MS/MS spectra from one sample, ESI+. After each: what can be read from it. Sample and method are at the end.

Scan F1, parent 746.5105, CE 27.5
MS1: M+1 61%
62.938 (13), 82.933 (12), 91.949 (46), 92.982 (12), 95.086 (12, C7H11+), 103.012 (12), 104.108 (20, C5H14NO+), 107.967 (28), 184.074 (100, C5H15NO4P+), 405.696 (16), 461.362 (25, C29H49O4+), 661.540 (78), 688.559 (17)
-> Formula only (level 4): ion C43H73NO7P+; adduct uncertain. Eluted at 988 s.

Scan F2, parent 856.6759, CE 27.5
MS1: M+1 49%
86.097 (5, C5H12N+), 91.948 (4), 91.954 (5), 184.074 (100, C5H15NO4P+)
-> Composition C49H95NO8P+; not identified further. Likely class: Glycerophospholipids. Eluted at 990 s.

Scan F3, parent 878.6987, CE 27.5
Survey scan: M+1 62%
86.097 (4, C5H12N+), 184.074 (100, C5H15NO4P+)
-> [M+H]+ of PC O-44:5, C52H96NO7P. Eluted at 995 s.

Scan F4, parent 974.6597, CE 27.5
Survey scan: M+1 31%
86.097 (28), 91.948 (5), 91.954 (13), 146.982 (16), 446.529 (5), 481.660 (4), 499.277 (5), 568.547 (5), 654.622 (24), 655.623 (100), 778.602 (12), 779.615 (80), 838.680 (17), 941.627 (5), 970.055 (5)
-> Unassigned. Eluted at 1007 s.

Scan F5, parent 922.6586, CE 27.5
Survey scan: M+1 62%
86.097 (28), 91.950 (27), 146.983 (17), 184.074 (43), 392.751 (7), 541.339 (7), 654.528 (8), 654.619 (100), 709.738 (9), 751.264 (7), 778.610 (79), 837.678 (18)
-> Unknown. Eluted at 1007 s.

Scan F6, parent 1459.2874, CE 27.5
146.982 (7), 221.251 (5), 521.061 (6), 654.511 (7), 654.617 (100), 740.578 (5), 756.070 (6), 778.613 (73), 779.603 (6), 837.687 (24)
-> No confident match or formula. Eluted at 1011 s.

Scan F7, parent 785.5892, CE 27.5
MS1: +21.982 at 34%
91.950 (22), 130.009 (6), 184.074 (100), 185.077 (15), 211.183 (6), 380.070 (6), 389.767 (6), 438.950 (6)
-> No annotation. Eluted at 1014 s.

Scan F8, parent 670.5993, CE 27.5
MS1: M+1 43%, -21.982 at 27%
57.070 (27, C4H9+), 71.086 (43, C5H11+), 81.070 (15, C6H9+), 83.086 (16, C6H11+), 85.102 (30, C6H13+), 91.954 (19), 95.086 (37, C7H11+), 109.102 (31, C8H13+), 123.118 (14, C9H15+), 169.159 (17, C11H21O+), 183.175 (34, C12H23O+), 397.332 (13, C24H45O4+), 411.348 (33, C25H47O4+), 425.361 (29, C26H49O4+), 439.379 (45, C27H51O4+), 453.395 (100, C28H53O4+), 467.408 (23, C29H55O4+), 481.429 (22, C30H57O4+)
-> [M+NH4]+ of TG 37:0, C40H76O6 (rule-based lipid annotation). Sum composition; the individual chains are not resolved. Eluted at 1029 s.

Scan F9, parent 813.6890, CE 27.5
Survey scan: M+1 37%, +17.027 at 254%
91.950 (11), 184.074 (100, C5H15NO4P+)
-> C47H94N2O6P+; most likely C47H93N2O6P as [M+H]+. No structure assigned. Likely class: Sphingolipids. Eluted at 1041 s.

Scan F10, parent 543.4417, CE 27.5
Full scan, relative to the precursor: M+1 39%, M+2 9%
57.070 (42, C4H9+), 58.901 (32), 61.041 (27), 71.086 (43, C5H11+), 85.102 (34, C6H13+), 91.055 (36, C7H7+), 91.948 (70), 91.954 (63), 95.086 (72, C7H11+), 109.102 (48, C8H13+), 115.938 (28), 149.831 (32), 257.212 (100, C15H29O3+)
-> Composition C33H60NaO4+; not identified further. This ion alone may not settle the call. Eluted at 1051 s.

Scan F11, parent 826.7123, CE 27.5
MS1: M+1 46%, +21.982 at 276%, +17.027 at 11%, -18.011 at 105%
91.951 (41), 184.074 (21), 252.269 (11, C17H34N+), 264.269 (100, C18H34N+), 282.279 (9, C18H36NO+), 447.547 (8), 500.962 (8), 521.205 (10)
-> Lipid: HexCer 18:1;O2/25:0 (C49H95NO8, [M+H]+). Double-bond positions are not determined. Eluted at 1053 s.

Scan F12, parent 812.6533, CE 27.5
57.034 (5, C3H5O+), 57.070 (12, C4H9+), 67.101 (5), 71.086 (14, C5H11+), 85.102 (12, C6H13+), 86.097 (7, C5H12N+), 91.950 (12), 95.086 (5, C7H11+), 99.117 (4, C7H15+), 110.948 (4), 113.133 (4, C8H17+), 165.071 (5, C13H9+), 184.074 (100, C5H15NO4P+), 185.080 (6), 311.206 (5), 423.652 (5)
-> The ion is best explained as C47H91NO7P+. Eluted at 1058 s.

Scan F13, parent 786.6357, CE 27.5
184.074 (100, C5H15NO4P+), 339.290 (10, C21H39O3+), 395.355 (4, C25H47O3+)
-> C45H89NO7P+; most likely C45H88NO7P as [M+H]+. No structure assigned. Likely class: Glycerophospholipids. Eluted at 1060 s.

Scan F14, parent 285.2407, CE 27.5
57.034 (14, C3H5O+), 57.070 (50, C4H9+), 67.054 (10, C5H7+), 69.070 (8, C5H9+), 71.086 (43, C5H11+), 81.070 (17, C6H9+), 85.101 (21, C6H13+), 88.032 (8), 89.060 (9), 91.953 (12), 95.086 (22, C7H11+), 97.101 (8, C7H13+), 109.102 (20, C8H13+), 178.869 (7), 211.206 (12, C14H27O+ loss of C3H6O2), 225.045 (8), 285.244 (100, C17H33O3+ (precursor))
-> [M+H-H2O]+ of MG 14:0, C17H34O4; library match, given at the level the spectrum supports. (monoacylglycerol). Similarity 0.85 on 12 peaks. Eluted at 1061 s.

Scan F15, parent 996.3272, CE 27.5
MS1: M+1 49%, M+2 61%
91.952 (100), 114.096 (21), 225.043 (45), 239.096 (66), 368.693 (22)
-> No annotation. Eluted at 1068 s.

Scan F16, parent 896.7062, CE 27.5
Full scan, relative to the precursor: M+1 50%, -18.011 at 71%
91.950 (12), 103.858 (4), 184.074 (100, C5H15NO4P+)
-> phosphatidylcholine; PC 44:3; C52H98NO8P; [M+H]+. Eluted at 1068 s.

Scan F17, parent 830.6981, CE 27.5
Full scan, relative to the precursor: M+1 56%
184.074 (100, C5H15NO4P+)
-> [M+H]+ of PC O-40:1, C48H96NO7P. Eluted at 1075 s.

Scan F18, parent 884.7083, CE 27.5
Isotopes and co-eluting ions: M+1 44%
91.952 (20), 139.164 (7), 140.839 (7), 184.074 (100, C5H15NO4P+), 194.227 (7), 284.042 (9), 592.640 (8, C40H82NO+)
-> Tentative composition C51H99NO8P+. Eluted at 1081 s.

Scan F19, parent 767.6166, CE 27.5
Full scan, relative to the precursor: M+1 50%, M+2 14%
57.070 (8, C4H9+), 67.054 (3, C5H7+), 71.086 (4, C5H11+), 81.070 (8, C6H9+), 91.950 (13), 95.086 (10, C7H11+), 107.086 (4, C8H11+), 109.102 (9, C8H13+), 183.175 (8, C12H23O+), 248.060 (3), 329.245 (5, C20H34NaO2+), 394.282 (3), 439.379 (20), 461.361 (17), 465.398 (3, C29H53O4+), 545.456 (18), 567.445 (27, C35H60NaO4+), 767.619 (100, C47H84NaO6+ (precursor))
-> C47H84NaO6+; most likely C47H84O6 as [M+Na]+. No structure assigned. Likely class: Glycerolipids. Eluted at 1085 s.

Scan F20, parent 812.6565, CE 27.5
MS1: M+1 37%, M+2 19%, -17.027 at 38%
81.070 (9, C6H9+), 91.949 (10), 91.955 (8), 95.086 (6, C7H11+), 109.102 (5, C8H13+), 135.000 (5), 184.074 (100, C5H15NO4P+), 185.835 (4), 197.081 (11, C10H13O4+), 519.303 (6), 587.164 (5), 644.197 (5), 734.804 (6), 791.284 (5)
-> The ion is best explained as C47H91NO7P+. Eluted at 1085 s.

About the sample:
Sample origin: Mus musculus
Acquired on: Thermo Q Exactive Orbitrap
Study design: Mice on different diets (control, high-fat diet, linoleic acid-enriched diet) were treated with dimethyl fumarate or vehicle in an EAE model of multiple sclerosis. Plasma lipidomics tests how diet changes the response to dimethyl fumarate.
Sample: medium: linoleic acid-enriched diet; material: blood plasma; treatment: dimethyl fumarate; diet: LA; sample source: Plasma
Study: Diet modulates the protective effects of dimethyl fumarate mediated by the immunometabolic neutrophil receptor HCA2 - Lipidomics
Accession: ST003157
